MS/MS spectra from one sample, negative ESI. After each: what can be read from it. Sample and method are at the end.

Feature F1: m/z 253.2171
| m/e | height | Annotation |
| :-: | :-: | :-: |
| 253.2169 | 100 | C16H29O2- (precursor) |
| 209.1550 | 66 | C13H21O2- (C3H8 lost) |
| 209.1160 | 10 |  |
| 183.8165 | 12 |  |
| 166.8142 | 9 |  |
Assignment: Composition C16H29O2-; not identified further. May be an in-source fragment. Retention 12.2 min. Energy setting: 30.

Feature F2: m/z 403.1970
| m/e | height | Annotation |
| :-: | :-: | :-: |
| 403.2009 | 25 | C19H31O9- (precursor) |
| 167.9877 | 20 |  |
| 113.0607 | 39 | C6H9O2- |
| 102.9210 | 19 |  |
| 97.0661 | 24 | C6H9O- |
| 59.0138 | 100 | C2H3O2- |
| 57.0347 | 28 | C3H5O- |
| 53.0064 | 19 |  |
Assignment: Composition C19H31O9-; not identified further. Retention 12.2 min. Energy setting: 30.

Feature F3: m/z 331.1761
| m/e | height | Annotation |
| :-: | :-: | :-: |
| 331.1774 | 19 | C16H27O7- (precursor) |
| 271.1190 | 20 | C13H19O6- (C3H8O lost) |
| 221.0876 | 8 |  |
| 107.0485 | 9 |  |
| 87.0093 | 12 | C3H3O3- |
| 73.0298 | 11 | C3H5O2- |
| 59.0138 | 100 | C2H3O2- |
Assignment: Composition C16H27O7-; not identified further. Retention 12.2 min. Energy setting: 30.

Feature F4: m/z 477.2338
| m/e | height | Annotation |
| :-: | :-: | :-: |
| 226.9000 | 18 |  |
| 150.9005 | 16 |  |
| 97.0657 | 22 | C6H9O- |
| 74.9158 | 17 |  |
| 73.0296 | 20 | C3H5O2- |
| 59.0138 | 100 | C2H3O2- |
Assignment: Composition C22H37O11-; not identified further. Retention 12.2 min. Energy setting: 30.

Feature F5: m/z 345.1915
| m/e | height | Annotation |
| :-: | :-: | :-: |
| 113.0604 | 13 | C6H9O2- |
| 87.0087 | 21 | C3H3O3- |
| 59.0138 | 100 | C2H3O2- |
| 57.0348 | 17 | C3H5O- |
Assignment: Composition C17H29O7-; not identified further. Retention 12.2 min. Energy setting: 30.

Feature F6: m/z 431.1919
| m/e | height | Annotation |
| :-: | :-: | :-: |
| 278.3374 | 26 |  |
| 143.0723 | 28 |  |
| 113.0612 | 33 | C6H9O2- |
| 97.0665 | 24 | C6H9O- |
| 87.0090 | 59 | C3H3O3- |
| 79.0925 | 21 |  |
| 59.0139 | 100 | C2H3O2- |
| 57.0347 | 25 | C3H5O- |
Assignment: Composition C20H31O10-; not identified further. Retention 12.3 min. Energy setting: 30.

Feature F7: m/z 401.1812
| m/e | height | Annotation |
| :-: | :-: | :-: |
| 154.8918 | 11 |  |
| 139.8866 | 14 |  |
| 113.0609 | 17 | C6H9O2- |
| 83.0293 | 11 |  |
| 59.0137 | 100 | C2H3O2- |
Assignment: Composition C19H29O9-; not identified further. Retention 12.3 min. Energy setting: 30.

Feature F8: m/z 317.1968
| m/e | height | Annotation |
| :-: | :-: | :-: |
| 317.1985 | 37 | C16H29O6- (precursor) |
| 278.0529 | 14 |  |
| 236.9375 | 12 |  |
| 143.0709 | 19 | C7H11O3- |
| 113.0599 | 18 | C6H9O2- |
| 99.0454 | 47 | C5H7O2- |
| 87.0088 | 36 | C3H3O3- |
| 59.0139 | 100 | C2H3O2- |
| 58.9742 | 13 |  |
| 57.0345 | 23 | C3H5O- |
Assignment: Composition C16H29O6-; not identified further. Retention 12.3 min. Energy setting: 30.

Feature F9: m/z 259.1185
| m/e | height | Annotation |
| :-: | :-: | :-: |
| 259.1192 | 100 | C12H19O6- (precursor) |
| 241.1086 | 4 | C12H17O5- (H2O lost) |
| 215.0927 | 4 | C10H15O5- (C2H4O lost) |
| 201.0764 | 4 | C9H13O5- (C3H6O lost) |
| 199.0975 | 5 | C10H15O4- (C2H4O2 lost) |
| 153.0923 | 6 | C9H13O2- |
| 145.0506 | 4 | C6H9O4- |
| 143.0712 | 15 | C7H11O3- |
| 127.0762 | 6 | C7H11O2- |
| 127.0399 | 5 | C6H7O3- |
| 125.0613 | 3 |  |
| 113.0606 | 11 | C6H9O2- |
| 111.0813 | 11 | C7H11O- |
| 101.0244 | 4 | C4H5O3- |
| 99.0450 | 21 | C5H7O2- |
| 97.0657 | 8 | C6H9O- |
| 95.0500 | 6 | C6H7O- |
| 87.0449 | 4 | C4H7O2- |
| 87.0086 | 86 | C3H3O3- |
| 73.0293 | 12 | C3H5O2- |
| 59.0138 | 51 | C2H3O2- |
| 57.0346 | 15 | C3H5O- |
Assignment: Composition C12H19O6-; not identified further. Retention 12.3 min. Energy setting: 30.

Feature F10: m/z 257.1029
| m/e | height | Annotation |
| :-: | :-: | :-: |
| 257.1036 | 100 | C12H17O6- (precursor) |
| 213.1137 | 34 | C11H17O4- (CO2 lost) |
| 177.1315 | 33 |  |
| 153.0920 | 35 | C9H13O2- |
| 95.0505 | 34 | C6H7O- |
| 87.0088 | 66 | C3H3O3- |
| 59.0140 | 54 | C2H3O2- |
| 57.0347 | 30 | C3H5O- |
Assignment: Composition C12H17O6-; not identified further. Retention 12.3 min. Energy setting: 30.

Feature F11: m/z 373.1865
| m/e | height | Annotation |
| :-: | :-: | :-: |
| 175.9966 | 14 | C5H4O7-• |
| 87.0085 | 25 | C3H3O3- |
| 59.0137 | 100 | C2H3O2- |
Assignment: Composition C18H29O8-; not identified further. Retention 12.3 min. Energy setting: 30.

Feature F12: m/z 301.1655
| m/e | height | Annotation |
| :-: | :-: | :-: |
| 301.1656 | 47 | C15H25O6- (precursor) |
| 228.2054 | 24 |  |
| 87.0084 | 41 | C3H3O3- |
| 70.0669 | 23 |  |
| 59.0139 | 100 | C2H3O2- |
Assignment: Composition C15H25O6-; not identified further. Retention 12.3 min. Energy setting: 30.

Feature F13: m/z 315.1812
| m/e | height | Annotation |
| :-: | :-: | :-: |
| 315.1846 | 21 | C16H27O6- (precursor) |
| 288.0652 | 14 |  |
| 252.2865 | 14 |  |
| 87.0089 | 25 | C3H3O3- |
| 59.0138 | 100 | C2H3O2- |
Assignment: Composition C16H27O6-; not identified further. Retention 12.3 min. Energy setting: 30.

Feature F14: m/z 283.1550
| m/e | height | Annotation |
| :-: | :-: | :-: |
| 283.1571 | 97 | C15H23O5- (precursor) |
| 99.0448 | 100 | C5H7O2- |
| 94.9303 | 67 |  |
| 83.0503 | 81 | C5H7O- |
| 57.0346 | 66 | C3H5O- |
Assignment: Composition C15H23O5-; not identified further. Retention 12.3 min. Energy setting: 30.

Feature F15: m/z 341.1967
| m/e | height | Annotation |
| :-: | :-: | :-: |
| 174.1700 | 36 |  |
| 87.0451 | 37 | C4H7O2- |
| 59.0139 | 100 | C2H3O2- |
Assignment: Composition C18H29O6-; not identified further. Retention 12.3 min. Energy setting: 30.

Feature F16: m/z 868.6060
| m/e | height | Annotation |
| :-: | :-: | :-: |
| 795.5712 | 4 |  |
| 794.5652 | 19 |  |
| 506.3245 | 5 | C25H49NO7P- |
| 492.8456 | 2 |  |
| 386.7208 | 3 |  |
| 309.2823 | 5 |  |
| 307.2660 | 8 |  |
| 306.2529 | 7 |  |
| 305.2935 | 3 |  |
| 305.2484 | 100 | C20H33O2- |
| 305.2108 | 2 |  |
| 305.2032 | 3 |  |
| 282.2505 | 3 |  |
| 281.2488 | 43 | C18H33O2- |
| 279.2338 | 5 | C18H31O2- |
| 277.2166 | 5 | C18H29O2- |
| 168.0436 | 5 | C4H11NO4P- |
| 138.0462 | 3 |  |
| 131.1737 | 2 |  |
Assignment: C48H87NO10P-; most likely C46H84NO8P as [M+CH3COO]-. No structure assigned. Class: Glycerophospholipids. Retention 12.3 min. Energy setting: 30.

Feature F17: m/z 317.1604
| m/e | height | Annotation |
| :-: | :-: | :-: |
| 317.1592 | 45 | C15H25O7- (precursor) |
| 113.0608 | 33 | C6H9O2- |
| 99.0453 | 61 | C5H7O2- |
| 87.0090 | 53 | C3H3O3- |
| 73.0294 | 19 | C3H5O2- |
| 59.0138 | 100 | C2H3O2- |
| 57.0345 | 23 | C3H5O- |
Assignment: Composition C15H25O7-; not identified further. Retention 12.3 min. Energy setting: 30.

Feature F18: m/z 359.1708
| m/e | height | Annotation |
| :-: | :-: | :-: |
| 240.1323 | 12 |  |
| 159.9977 | 11 |  |
| 99.0453 | 12 | C5H7O2- |
| 91.8950 | 14 |  |
| 87.0086 | 12 | C3H3O3- |
| 59.0138 | 100 | C2H3O2- |
Assignment: Composition C17H27O8-; not identified further. Retention 12.3 min. Energy setting: 30.

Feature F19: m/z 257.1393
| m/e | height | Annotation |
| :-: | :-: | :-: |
| 257.1404 | 100 | C13H21O5- (precursor) |
| 153.0926 | 59 | C9H13O2- |
| 151.1418 | 24 |  |
| 114.1292 | 24 |  |
| 87.0086 | 70 | C3H3O3- |
| 76.9435 | 26 |  |
| 57.0344 | 36 | C3H5O- |
Assignment: Composition C13H21O5-; not identified further. Retention 12.3 min. Energy setting: 30.

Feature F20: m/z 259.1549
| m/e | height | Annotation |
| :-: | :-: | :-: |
| 259.1526 | 37 | C13H23O5- (precursor) |
| 232.9683 | 17 |  |
| 211.1416 | 18 |  |
| 143.0714 | 22 | C7H11O3- |
| 123.1150 | 16 |  |
| 121.9271 | 17 |  |
| 111.0814 | 18 | C7H11O- |
| 97.0664 | 21 | C6H9O- |
| 88.8787 | 17 |  |
| 87.0086 | 100 | C3H3O3- |
| 59.0138 | 86 | C2H3O2- |
| 57.0345 | 22 | C3H5O- |
Assignment: Composition C13H23O5-; not identified further. Retention 12.3 min. Energy setting: 30.

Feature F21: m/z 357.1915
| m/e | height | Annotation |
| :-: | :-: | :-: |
| 314.7394 | 28 |  |
| 171.9076 | 31 |  |
| 143.0717 | 28 | C7H11O3- |
| 106.1146 | 23 |  |
| 98.0971 | 25 |  |
| 87.0088 | 63 | C3H3O3- |
| 59.0139 | 100 | C2H3O2- |
Assignment: Composition C18H29O7-; not identified further. Retention 12.3 min. Energy setting: 30.

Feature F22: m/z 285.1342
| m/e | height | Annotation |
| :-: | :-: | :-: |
| 87.0086 | 55 | C3H3O3- |
| 59.0138 | 100 | C2H3O2- |
Assignment: Composition C14H21O6-; not identified further. Retention 12.3 min. Energy setting: 30.

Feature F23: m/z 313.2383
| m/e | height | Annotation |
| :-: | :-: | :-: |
| 313.2391 | 62 | C18H33O4- (precursor) |
| 295.1943 | 21 |  |
| 139.0767 | 22 | C8H11O2- |
| 91.0221 | 35 |  |
| 59.0137 | 100 | C2H3O2- |
Assignment: Composition C18H33O4-; not identified further. Retention 12.3 min. Energy setting: 30.

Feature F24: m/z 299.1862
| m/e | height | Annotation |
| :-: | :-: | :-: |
| 299.1876 | 100 | C16H27O5- (precursor) |
| 109.0229 | 29 |  |
| 87.0085 | 47 | C3H3O3- |
| 59.0139 | 58 | C2H3O2- |
Assignment: Composition C16H27O5-; not identified further. Retention 12.3 min. Energy setting: 30.

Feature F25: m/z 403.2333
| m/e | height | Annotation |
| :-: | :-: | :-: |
| 299.7319 | 17 |  |
| 255.3001 | 15 |  |
| 216.0314 | 16 |  |
| 194.0910 | 15 |  |
| 113.0611 | 30 | C6H9O2- |
| 97.0663 | 16 | C6H9O- |
| 95.0507 | 22 | C6H7O- |
| 73.1032 | 15 | C5H13- |
| 59.0139 | 100 | C2H3O2- |
| 57.0343 | 20 | C3H5O- |
Assignment: Composition C20H35O8-; not identified further. Retention 12.3 min. Energy setting: 30.

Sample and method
Species: Caenorhabditis elegans
Mass spectrometer: Thermo Orbitrap ID-X Tribrid
Medium: NGM plates with OP50, 51 mM NaCl
Time: day 1 adult
Genotype: wild type
Material: whole worms (day 1 adults)
Method: negative mode lipidomics, C18
Run details: sample source: C.Elegans tissue
Study: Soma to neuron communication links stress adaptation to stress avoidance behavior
